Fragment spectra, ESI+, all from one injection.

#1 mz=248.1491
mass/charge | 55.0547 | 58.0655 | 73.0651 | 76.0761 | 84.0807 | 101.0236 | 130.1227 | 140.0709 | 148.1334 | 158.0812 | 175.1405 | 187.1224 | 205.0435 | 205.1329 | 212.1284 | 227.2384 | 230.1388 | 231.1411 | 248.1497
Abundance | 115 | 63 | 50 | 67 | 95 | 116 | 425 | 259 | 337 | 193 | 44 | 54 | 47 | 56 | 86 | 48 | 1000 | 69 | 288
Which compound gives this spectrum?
C11H22NO5+; most likely C11H21NO5 as [M+H]+. No structure assigned. Class: Fatty Acyls. It comes off at 0.6 min.
Peak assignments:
55.0547 = C4H7+ (loss of C7H15NO5)
58.0655 = C3H8N+ (loss of C8H14O5)
73.0651 = C4H9O+ (loss of C7H13NO4)
76.0761 = C3H10NO+ (loss of C8H12O4)
84.0807 = C5H10N+ (loss of C6H12O5)
101.0236 = C4H5O3+ (loss of C7H17NO2)
130.1227 = C7H16NO+ (loss of C4H6O4)
148.1334 = C7H18NO2+ (loss of C4H4O3)
158.0812 = C7H12NO3+ (loss of C4H10O2)
212.1284 = C11H18NO3+ (loss of 2 H2O)
230.1388 = C11H20NO4+ (loss of H2O)
248.1497 = precursor
Possible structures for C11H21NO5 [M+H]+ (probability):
0.19 O=C(O)CCC(=O)N(CCCO)CCCCO (in silico)
0.81 other

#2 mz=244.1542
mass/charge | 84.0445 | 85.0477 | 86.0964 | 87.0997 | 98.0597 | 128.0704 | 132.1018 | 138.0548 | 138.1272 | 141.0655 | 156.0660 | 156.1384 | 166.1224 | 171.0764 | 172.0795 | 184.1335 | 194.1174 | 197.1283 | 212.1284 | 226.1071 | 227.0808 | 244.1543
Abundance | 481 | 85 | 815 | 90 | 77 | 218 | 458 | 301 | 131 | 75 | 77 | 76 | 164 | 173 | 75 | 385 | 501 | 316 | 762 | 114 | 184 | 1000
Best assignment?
Ion formula C12H22NO4+; adduct and structure open. It comes off at 0.6 min.
Peak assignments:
84.0445 = C4H6NO+ (loss of C8H16O3)
86.0964 = C5H12N+ (loss of C7H10O4)
98.0597 = C5H8NO+ (loss of C7H14O3)
128.0704 = C6H10NO2+ (loss of C6H12O2)
132.1018 = C6H14NO2+ (loss of C6H8O2)
138.1272 = C9H16N+ (loss of C3H6O4)
156.0660 = C7H10NO3+ (loss of C5H12O)
156.1384 = C9H18NO+ (loss of C3H4O3)
166.1224 = C10H16NO+ (loss of C2H6O3)
184.1335 = C10H18NO2+ (loss of C2H4O2)
194.1174 = C11H16NO2+ (loss of CH6O2)
212.1284 = C11H18NO3+ (loss of CH4O)
244.1543 = precursor

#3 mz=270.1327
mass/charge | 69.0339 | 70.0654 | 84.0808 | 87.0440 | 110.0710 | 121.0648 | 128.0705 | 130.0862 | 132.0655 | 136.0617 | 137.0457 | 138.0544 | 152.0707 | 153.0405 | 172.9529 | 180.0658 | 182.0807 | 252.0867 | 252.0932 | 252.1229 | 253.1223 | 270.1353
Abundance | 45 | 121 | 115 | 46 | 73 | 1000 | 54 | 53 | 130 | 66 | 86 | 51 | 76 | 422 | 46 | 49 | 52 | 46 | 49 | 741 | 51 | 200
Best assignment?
C13H20NO5+; most likely C13H19NO5 as [M+H]+. No structure assigned. It comes off at 0.4 min.
Peak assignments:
69.0339 = C4H5O+
70.0654 = C4H8N+
84.0808 = C5H10N+ (loss of C8H10O5)
87.0440 = C4H7O2+ (loss of C9H13NO3)
121.0648 = C8H9O+ (loss of C5H11NO4)
128.0705 = C6H10NO2+ (loss of C7H10O3)
130.0862 = C6H12NO2+ (loss of C7H8O3)
132.0655 = C5H10NO3+ (loss of C8H10O2)
138.0544 = C7H8NO2+ (loss of C6H12O3)
152.0707 = C8H10NO2+ (loss of C5H10O3)
180.0658 = C9H10NO3+ (loss of C4H10O2)
182.0807 = C9H12NO3+ (loss of C4H8O2)
252.1229 = C13H18NO4+ (loss of H2O)
270.1353 = precursor

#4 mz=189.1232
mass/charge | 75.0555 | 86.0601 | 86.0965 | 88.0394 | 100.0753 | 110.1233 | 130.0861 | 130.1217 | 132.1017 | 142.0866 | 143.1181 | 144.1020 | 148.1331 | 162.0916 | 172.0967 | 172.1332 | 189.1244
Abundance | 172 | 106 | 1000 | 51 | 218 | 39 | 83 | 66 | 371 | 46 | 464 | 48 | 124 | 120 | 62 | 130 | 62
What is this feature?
C8H17N2O3+; most likely C8H16N2O3 as [M+H]+. No structure assigned. Class: Carboxylic acids and derivatives. It comes off at 0.5 min.
Peak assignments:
75.0555 = C2H7N2O+ (loss of C6H10O2)
86.0601 = C4H8NO+ (loss of C4H9NO2)
86.0965 = C5H12N+ (loss of C3H5NO3)
88.0394 = C3H6NO2+ (loss of C5H11NO)
100.0753 = C5H10NO+ (loss of C3H7NO2)
130.0861 = C6H12NO2+ (loss of C2H5NO)
130.1217 = C7H16NO+ (loss of CHNO2)
132.1017 = C6H14NO2+ (loss of C2H3NO)
142.0866 = C7H12NO2+ (loss of CH5NO)
143.1181 = C7H15N2O+ (loss of CH2O2)
144.1020 = C7H14NO2+ (loss of CH3NO)
172.0967 = C8H14NO3+ (loss of NH3)
189.1244 = precursor
Possible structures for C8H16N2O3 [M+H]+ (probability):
0.17 Gly-Ile, CCC(C)C(NC(=O)CN)C(=O)O
0.09 Gly-Leu, CC(C)CC(NC(=O)CN)C(=O)O
0.74 other

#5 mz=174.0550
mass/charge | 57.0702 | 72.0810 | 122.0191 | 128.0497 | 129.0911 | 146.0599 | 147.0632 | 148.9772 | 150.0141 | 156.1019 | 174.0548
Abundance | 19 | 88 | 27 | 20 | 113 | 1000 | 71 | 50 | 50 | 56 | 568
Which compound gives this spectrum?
C10H8NO2+; most likely C10H7NO2 as [M+H]+. No structure assigned. It comes off at 1.0 min.
Peak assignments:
146.0599 = C9H8NO+ (loss of CO)
174.0548 = precursor
Possible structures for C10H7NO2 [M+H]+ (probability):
0.24 2-quinolinecarboxylic acid, O=C(O)c1ccc2ccccc2n1
0.76 other

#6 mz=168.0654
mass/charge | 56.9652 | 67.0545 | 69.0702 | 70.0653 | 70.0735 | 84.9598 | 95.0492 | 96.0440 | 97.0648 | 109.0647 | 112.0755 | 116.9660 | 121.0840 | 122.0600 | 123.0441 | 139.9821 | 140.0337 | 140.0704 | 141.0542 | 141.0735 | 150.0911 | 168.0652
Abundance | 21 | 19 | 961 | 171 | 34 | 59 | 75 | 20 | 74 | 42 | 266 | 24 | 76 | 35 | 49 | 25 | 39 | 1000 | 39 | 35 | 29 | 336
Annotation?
Ion formula C8H10NO3+; adduct and structure open. It comes off at 0.6 min.
Peak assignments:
69.0702 = C5H9+ (loss of C3HNO3)
70.0653 = C4H8N+ (loss of C4H2O3)
95.0492 = C6H7O+ (loss of C2H3NO2)
97.0648 = C6H9O+ (loss of C2HNO2)
109.0647 = C7H9O+ (loss of CHNO2)
112.0755 = C6H10NO+ (loss of C2O2)
123.0441 = C7H7O2+ (loss of CH3NO)
140.0704 = C7H10NO2+ (loss of CO)
168.0652 = precursor

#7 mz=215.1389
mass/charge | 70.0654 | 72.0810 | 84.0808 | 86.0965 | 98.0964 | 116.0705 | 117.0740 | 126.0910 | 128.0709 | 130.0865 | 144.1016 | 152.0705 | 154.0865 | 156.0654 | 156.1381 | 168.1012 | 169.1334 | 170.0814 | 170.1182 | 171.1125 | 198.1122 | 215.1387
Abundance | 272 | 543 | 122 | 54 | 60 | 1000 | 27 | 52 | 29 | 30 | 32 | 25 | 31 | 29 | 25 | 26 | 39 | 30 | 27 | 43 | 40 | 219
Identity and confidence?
Level 3: C10H18N2O3 | [M+H]+ | Valylproline or isomer | CC(C)C(N)C(=O)N1CCCC1C(=O)O. Class: Carboxylic acids and derivatives. It comes off at 0.4 min.
Peak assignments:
70.0654 = C4H8N+ (loss of C6H11NO3)
72.0810 = C4H10N+ (loss of C6H9NO3)
84.0808 = C5H10N+ (loss of C5H9NO3)
86.0965 = C5H12N+ (loss of C5H7NO3)
116.0705 = C5H10NO2+ (loss of C5H9NO)
130.0865 = C6H12NO2+ (loss of C4H7NO)
152.0705 = C8H10NO2+ (loss of C2H9NO)
170.0814 = C8H12NO3+ (loss of C2H7N)
215.1387 = precursor

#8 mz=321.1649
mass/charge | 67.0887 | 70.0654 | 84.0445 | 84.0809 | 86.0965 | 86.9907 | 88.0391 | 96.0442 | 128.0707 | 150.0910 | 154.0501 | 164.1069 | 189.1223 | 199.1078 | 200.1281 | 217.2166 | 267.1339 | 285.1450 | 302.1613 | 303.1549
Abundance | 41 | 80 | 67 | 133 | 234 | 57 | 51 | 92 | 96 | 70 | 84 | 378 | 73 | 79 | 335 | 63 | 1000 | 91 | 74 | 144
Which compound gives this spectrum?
C13H25N2O7+; most likely C13H24N2O7 as [M+H]+. No structure assigned. It comes off at 0.4 min.
Peak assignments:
70.0654 = C4H8N+
84.0445 = C4H6NO+
84.0809 = C5H10N+
86.0965 = C5H12N+
88.0391 = C3H6NO2+
96.0442 = C5H6NO+
128.0707 = C6H10NO2+ (loss of C7H15NO5)
150.0910 = C9H12NO+ (loss of C4H13NO6)
154.0501 = C7H8NO3+ (loss of C6H17NO4)
164.1069 = C10H14NO+ (loss of C3H11NO6)
189.1223 = C8H17N2O3+ (loss of C5H8O4)
199.1078 = C9H15N2O3+ (loss of C4H10O4)
200.1281 = C10H18NO3+ (loss of C3H7NO4)
267.1339 = C13H19N2O4+ (loss of 3 H2O)
285.1450 = C13H21N2O5+ (loss of 2 H2O)
303.1549 = C13H23N2O6+ (loss of H2O)

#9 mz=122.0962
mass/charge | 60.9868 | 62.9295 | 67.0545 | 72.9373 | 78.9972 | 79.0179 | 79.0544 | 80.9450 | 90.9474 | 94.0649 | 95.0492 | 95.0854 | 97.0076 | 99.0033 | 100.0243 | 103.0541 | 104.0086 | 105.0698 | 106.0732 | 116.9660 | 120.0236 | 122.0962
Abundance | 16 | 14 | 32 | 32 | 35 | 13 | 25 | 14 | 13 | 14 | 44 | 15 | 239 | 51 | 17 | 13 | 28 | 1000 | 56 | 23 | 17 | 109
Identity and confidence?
Ion formula C8H12N+; adduct and structure open. Class: Benzene and substituted derivatives. It comes off at 0.6 min.
Peak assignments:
105.0698 = C8H9+ (loss of NH3)
122.0962 = precursor

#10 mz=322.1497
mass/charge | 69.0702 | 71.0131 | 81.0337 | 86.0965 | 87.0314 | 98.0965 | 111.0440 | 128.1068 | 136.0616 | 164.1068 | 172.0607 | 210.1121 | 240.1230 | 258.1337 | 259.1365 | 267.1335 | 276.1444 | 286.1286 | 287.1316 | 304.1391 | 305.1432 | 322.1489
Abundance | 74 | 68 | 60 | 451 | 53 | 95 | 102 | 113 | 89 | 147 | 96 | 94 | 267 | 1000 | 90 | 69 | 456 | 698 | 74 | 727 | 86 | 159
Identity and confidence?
C13H24NO8+; most likely C13H23NO8 as [M+H]+. No structure assigned. Class: Carboxylic acids and derivatives. It comes off at 0.5 min.
Peak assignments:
69.0702 = C5H9+
71.0131 = C3H3O2+
81.0337 = C5H5O+
86.0965 = C5H12N+
98.0965 = C6H12N+
111.0440 = C6H7O2+
128.1068 = C7H14NO+ (loss of C6H10O7)
164.1068 = C10H14NO+ (loss of C3H10O7)
172.0607 = C7H10NO4+ (loss of C6H14O4)
210.1121 = C11H16NO3+ (loss of C2H8O5)
240.1230 = C12H18NO4+ (loss of CH6O4)
258.1337 = C12H20NO5+ (loss of CH2O2 + H2O)
276.1444 = C12H22NO6+ (loss of CH2O2)
286.1286 = C13H20NO6+ (loss of 2 H2O)
304.1391 = C13H22NO7+ (loss of H2O)
322.1489 = precursor

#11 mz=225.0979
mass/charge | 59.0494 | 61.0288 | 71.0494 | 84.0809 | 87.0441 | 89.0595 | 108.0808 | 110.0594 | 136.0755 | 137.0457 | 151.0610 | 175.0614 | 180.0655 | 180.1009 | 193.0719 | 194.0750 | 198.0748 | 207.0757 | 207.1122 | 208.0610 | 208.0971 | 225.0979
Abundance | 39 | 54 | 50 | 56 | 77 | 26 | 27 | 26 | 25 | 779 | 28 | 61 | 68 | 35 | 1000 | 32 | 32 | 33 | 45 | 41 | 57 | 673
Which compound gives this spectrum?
C9H13N4O3+; most likely C9H12N4O3 as [M+H]+. No structure assigned. Class: Imidazopyrimidines. It comes off at 0.5 min.
Peak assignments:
61.0288 = C2H5O2+ (loss of C7H8N4O)
71.0494 = C4H7O+ (loss of C5H6N4O2)
84.0809 = C5H10N+ (loss of C4H3N3O3)
87.0441 = C4H7O2+ (loss of C5H6N4O)
137.0457 = C5H5N4O+ (loss of C4H8O2)
175.0614 = C8H7N4O+ (loss of CH6O2)
193.0719 = C8H9N4O2+ (loss of CH4O)
225.0979 = precursor

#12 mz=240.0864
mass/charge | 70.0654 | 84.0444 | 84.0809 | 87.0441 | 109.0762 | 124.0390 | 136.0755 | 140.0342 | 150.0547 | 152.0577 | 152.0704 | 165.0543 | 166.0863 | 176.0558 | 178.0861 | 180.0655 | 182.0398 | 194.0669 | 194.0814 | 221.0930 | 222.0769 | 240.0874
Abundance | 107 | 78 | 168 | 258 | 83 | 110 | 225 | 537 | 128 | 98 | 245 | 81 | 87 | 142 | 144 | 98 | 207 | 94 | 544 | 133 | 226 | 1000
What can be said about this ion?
C11H14NO5+; most likely C11H13NO5 as [M+H]+. No structure assigned. It comes off at 0.4 min.
Peak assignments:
70.0654 = C4H8N+ (loss of C7H6O5)
84.0444 = C4H6NO+ (loss of C7H8O4)
84.0809 = C5H10N+ (loss of C6H4O5)
87.0441 = C4H7O2+ (loss of C7H7NO3)
124.0390 = C6H6NO2+ (loss of C5H8O3)
136.0755 = C8H10NO+ (loss of C3H4O4)
140.0342 = C6H6NO3+ (loss of C5H8O2)
150.0547 = C8H8NO2+ (loss of C3H6O3)
152.0704 = C8H10NO2+ (loss of C3H4O3)
165.0543 = C9H9O3+ (loss of C2H5NO2)
166.0863 = C9H12NO2+ (loss of C2H2O3)
176.0558 = C6H10NO5+ (loss of C5H4)
178.0861 = C10H12NO2+ (loss of CH2O3)
180.0655 = C9H10NO3+ (loss of C2H4O2)
194.0814 = C10H12NO3+ (loss of CH2O2)
222.0769 = C11H12NO4+ (loss of H2O)
240.0874 = precursor
Possible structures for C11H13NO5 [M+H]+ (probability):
0.13 O=C(CO)NC(Cc1ccc(O)cc1)C(=O)O
0.08 CC(=O)NC(Cc1ccc(O)c(O)c1)C(=O)O
0.79 other

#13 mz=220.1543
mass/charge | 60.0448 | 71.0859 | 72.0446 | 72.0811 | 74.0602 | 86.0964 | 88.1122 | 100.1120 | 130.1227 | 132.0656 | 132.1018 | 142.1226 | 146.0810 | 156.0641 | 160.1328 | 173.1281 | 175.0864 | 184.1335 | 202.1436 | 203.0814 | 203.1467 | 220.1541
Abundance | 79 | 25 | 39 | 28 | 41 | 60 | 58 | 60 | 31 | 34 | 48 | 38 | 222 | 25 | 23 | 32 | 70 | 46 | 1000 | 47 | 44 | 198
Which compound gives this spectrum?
C10H22NO4+; most likely C10H21NO4 as [M+H]+. No structure assigned. It comes off at 0.5 min.
Peak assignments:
60.0448 = C2H6NO+ (loss of C8H16O3)
74.0602 = C3H8NO+ (loss of C7H14O3)
86.0964 = C5H12N+ (loss of C5H10O4)
88.1122 = C5H14N+ (loss of C5H8O4)
100.1120 = C6H14N+ (loss of C4H8O4)
132.1018 = C6H14NO2+ (loss of C4H8O2)
146.0810 = C6H12NO3+ (loss of C4H10O)
184.1335 = C10H18NO2+ (loss of 2 H2O)
202.1436 = C10H20NO3+ (loss of H2O)
220.1541 = precursor

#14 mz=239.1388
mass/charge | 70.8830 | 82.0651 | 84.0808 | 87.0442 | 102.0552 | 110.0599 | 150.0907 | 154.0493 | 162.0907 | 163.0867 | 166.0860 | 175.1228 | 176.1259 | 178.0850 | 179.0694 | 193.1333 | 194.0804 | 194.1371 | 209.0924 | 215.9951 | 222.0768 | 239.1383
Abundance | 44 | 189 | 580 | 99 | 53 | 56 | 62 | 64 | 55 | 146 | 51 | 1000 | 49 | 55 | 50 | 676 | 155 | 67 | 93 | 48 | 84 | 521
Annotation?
Tentative composition C12H19N2O3+. It comes off at 0.6 min.
Peak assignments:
82.0651 = C5H8N+ (loss of C7H11NO3)
84.0808 = C5H10N+ (loss of C7H9NO3)
87.0442 = C4H7O2+ (loss of C8H12N2O)
102.0552 = C4H8NO2+ (loss of C8H11NO)
110.0599 = C6H8NO+ (loss of C6H11NO2)
150.0907 = C9H12NO+ (loss of C3H7NO2)
154.0493 = C7H8NO3+ (loss of C5H11N)
162.0907 = C10H12NO+ (loss of C2H7NO2)
163.0867 = C9H11N2O+ (loss of C3H8O2)
166.0860 = C9H12NO2+ (loss of C3H7NO)
175.1228 = C11H15N2+ (loss of CH2O2 + H2O)
179.0694 = C10H11O3+ (loss of C2H8N2)
193.1333 = C11H17N2O+ (loss of CH2O2)
194.0804 = C10H12NO3+ (loss of C2H7N)
209.0924 = C10H13N2O3+ (loss of C2H6)
239.1383 = precursor

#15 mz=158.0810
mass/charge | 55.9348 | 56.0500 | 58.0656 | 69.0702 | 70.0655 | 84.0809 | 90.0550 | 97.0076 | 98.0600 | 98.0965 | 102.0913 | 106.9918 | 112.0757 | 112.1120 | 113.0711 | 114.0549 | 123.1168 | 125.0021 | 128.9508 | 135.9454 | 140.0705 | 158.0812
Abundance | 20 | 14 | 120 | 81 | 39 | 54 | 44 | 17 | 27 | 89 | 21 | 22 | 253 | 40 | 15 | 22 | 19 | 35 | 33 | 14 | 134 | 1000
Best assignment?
Ion formula C7H12NO3+; adduct and structure open. It comes off at 0.4 min.
Peak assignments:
56.0500 = C3H6N+ (loss of C4H6O3)
58.0656 = C3H8N+ (loss of C4H4O3)
69.0702 = C5H9+ (loss of C2H3NO3)
70.0655 = C4H8N+ (loss of C3H4O3)
84.0809 = C5H10N+ (loss of C2H2O3)
90.0550 = C3H8NO2+ (loss of C4H4O)
98.0600 = C5H8NO+ (loss of C2H4O2)
102.0913 = C5H12NO+ (loss of C2O2)
112.0757 = C6H10NO+ (loss of CH2O2)
114.0549 = C5H8NO2+ (loss of C2H4O)
140.0705 = C7H10NO2+ (loss of H2O)
158.0812 = precursor

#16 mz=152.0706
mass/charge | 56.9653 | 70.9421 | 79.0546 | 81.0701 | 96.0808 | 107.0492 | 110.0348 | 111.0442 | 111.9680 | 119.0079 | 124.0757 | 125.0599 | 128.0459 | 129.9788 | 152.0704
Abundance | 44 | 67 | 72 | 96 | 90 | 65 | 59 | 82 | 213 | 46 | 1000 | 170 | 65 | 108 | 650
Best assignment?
Ion formula C8H10NO2+; adduct and structure open. It comes off at 0.8 min.
Peak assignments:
79.0546 = C6H7+ (loss of C2H3NO2)
81.0701 = C6H9+ (loss of C2HNO2)
96.0808 = C6H10N+ (loss of C2O2)
107.0492 = C7H7O+ (loss of CH3NO)
111.0442 = C6H7O2+ (loss of C2H3N)
124.0757 = C7H10NO+ (loss of CO)
125.0599 = C7H9O2+ (loss of HCN)
152.0704 = precursor
Possible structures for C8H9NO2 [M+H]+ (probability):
0.19 4,5,6,7-tetrahydroisoindole-1,3-dione, O=C1NC(=O)C2=C1CCCC2
0.81 other

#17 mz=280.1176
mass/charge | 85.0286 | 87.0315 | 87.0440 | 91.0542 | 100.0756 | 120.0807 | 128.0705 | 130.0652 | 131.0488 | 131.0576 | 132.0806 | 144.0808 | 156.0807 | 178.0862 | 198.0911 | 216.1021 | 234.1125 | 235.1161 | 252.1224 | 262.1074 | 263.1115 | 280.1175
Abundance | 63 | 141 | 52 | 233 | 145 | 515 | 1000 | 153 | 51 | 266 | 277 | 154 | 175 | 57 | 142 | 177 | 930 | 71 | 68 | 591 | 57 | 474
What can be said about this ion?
Ion formula C14H18NO5+; adduct and structure open. Class: Carboxylic acids and derivatives. It comes off at 0.5 min.
Peak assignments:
85.0286 = C4H5O2+ (loss of C10H13NO3)
87.0440 = C4H7O2+ (loss of C10H11NO3)
91.0542 = C7H7+ (loss of C7H11NO5)
100.0756 = C5H10NO+ (loss of C9H8O4)
120.0807 = C8H10N+ (loss of C6H8O5)
128.0705 = C6H10NO2+ (loss of C8H8O3)
130.0652 = C9H8N+ (loss of C5H10O5)
131.0488 = C9H7O+ (loss of C5H11NO4)
132.0806 = C9H10N+ (loss of C5H8O5)
144.0808 = C10H10N+ (loss of C4H8O5)
156.0807 = C11H10N+ (loss of C3H8O5)
178.0862 = C10H12NO2+ (loss of C4H6O3)
198.0911 = C13H12NO+ (loss of CH6O4)
216.1021 = C13H14NO2+ (loss of CH2O2 + H2O)
234.1125 = C13H16NO3+ (loss of CH2O2)
252.1224 = C13H18NO4+ (loss of CO)
262.1074 = C14H16NO4+ (loss of H2O)
280.1175 = precursor
Possible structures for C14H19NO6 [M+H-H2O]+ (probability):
0.27 O=C(O)C(Cc1ccccc1)NCC(=O)C(O)C(O)CO
0.11 O=C(O)C(Cc1ccccc1)NCC1(O)OCC(O)C1O
0.62 other

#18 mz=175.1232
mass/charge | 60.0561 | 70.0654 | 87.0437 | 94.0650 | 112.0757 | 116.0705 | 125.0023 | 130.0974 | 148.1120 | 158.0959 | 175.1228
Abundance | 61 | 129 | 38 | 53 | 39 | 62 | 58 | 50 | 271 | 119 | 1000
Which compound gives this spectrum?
Ion formula C11H15N2+; adduct and structure open. It comes off at 0.7 min.
Peak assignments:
70.0654 = C4H8N+ (loss of C7H7N)
94.0650 = C6H8N+ (loss of C5H7N)
148.1120 = C10H14N+ (loss of HCN)
158.0959 = C11H12N+ (loss of NH3)
175.1228 = precursor

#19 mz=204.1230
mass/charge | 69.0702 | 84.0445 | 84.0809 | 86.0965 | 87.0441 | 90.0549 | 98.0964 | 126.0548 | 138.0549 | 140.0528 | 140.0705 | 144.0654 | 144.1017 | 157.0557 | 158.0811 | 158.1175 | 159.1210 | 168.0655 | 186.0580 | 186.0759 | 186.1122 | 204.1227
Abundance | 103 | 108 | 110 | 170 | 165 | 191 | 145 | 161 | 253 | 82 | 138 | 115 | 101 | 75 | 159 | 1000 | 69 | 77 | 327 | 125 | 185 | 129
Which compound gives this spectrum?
Ion formula C9H18NO4+; adduct and structure open. Class: Carboxylic acids and derivatives. It comes off at 0.5 min.
Peak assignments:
69.0702 = C5H9+ (loss of C4H9NO4)
84.0445 = C4H6NO+ (loss of C5H12O3)
84.0809 = C5H10N+ (loss of C4H8O4)
86.0965 = C5H12N+ (loss of C4H6O4)
87.0441 = C4H7O2+ (loss of C5H11NO2)
90.0549 = C3H8NO2+ (loss of C6H10O2)
98.0964 = C6H12N+ (loss of C3H6O4)
126.0548 = C6H8NO2+ (loss of C3H10O2)
138.0549 = C7H8NO2+ (loss of C2H10O2)
140.0705 = C7H10NO2+ (loss of C2H8O2)
144.0654 = C6H10NO3+ (loss of C3H8O)
144.1017 = C7H14NO2+ (loss of C2H4O2)
158.0811 = C7H12NO3+ (loss of C2H6O)
158.1175 = C8H16NO2+ (loss of CH2O2)
186.1122 = C9H16NO3+ (loss of H2O)
204.1227 = precursor

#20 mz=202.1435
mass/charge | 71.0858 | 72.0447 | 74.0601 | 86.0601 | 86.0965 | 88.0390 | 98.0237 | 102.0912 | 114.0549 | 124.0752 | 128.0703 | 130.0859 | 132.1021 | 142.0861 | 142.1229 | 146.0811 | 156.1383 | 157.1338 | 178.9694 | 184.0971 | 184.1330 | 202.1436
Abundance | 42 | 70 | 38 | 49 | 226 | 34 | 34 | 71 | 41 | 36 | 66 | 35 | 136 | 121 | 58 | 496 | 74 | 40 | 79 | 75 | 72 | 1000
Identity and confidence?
Ion formula C10H20NO3+; adduct and structure open. It comes off at 0.5 min.
Peak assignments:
71.0858 = C5H11+ (loss of C5H9NO3)
72.0447 = C3H6NO+ (loss of C7H14O2)
74.0601 = C3H8NO+ (loss of C7H12O2)
86.0601 = C4H8NO+ (loss of C6H12O2)
86.0965 = C5H12N+ (loss of C5H8O3)
88.0390 = C3H6NO2+ (loss of C7H14O)
98.0237 = C4H4NO2+ (loss of C6H16O)
102.0912 = C5H12NO+ (loss of C5H8O2)
114.0549 = C5H8NO2+ (loss of C5H12O)
124.0752 = C7H10NO+ (loss of C3H10O2)
128.0703 = C6H10NO2+ (loss of C4H10O)
130.0859 = C6H12NO2+ (loss of C4H8O)
132.1021 = C6H14NO2+ (loss of C4H6O)
142.0861 = C7H12NO2+ (loss of C3H8O)
142.1229 = C8H16NO+ (loss of C2H4O2)
146.0811 = C6H12NO3+ (loss of C4H8)
156.1383 = C9H18NO+ (loss of CH2O2)
184.1330 = C10H18NO2+ (loss of H2O)
202.1436 = precursor

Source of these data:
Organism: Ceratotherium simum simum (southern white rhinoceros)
Mass spectrometer: Q Exactive
Sample metadata: material: feces; method: C18 reverse phase, positive ESI, Q Exactive; latitude and longitude as deposited: 32.88 N, 117.23 W; extract: methanol-water (1:1); health: healthy; sex: female; setting: zoo
Dataset: SD Zoo - Rhino fecal samples 2019
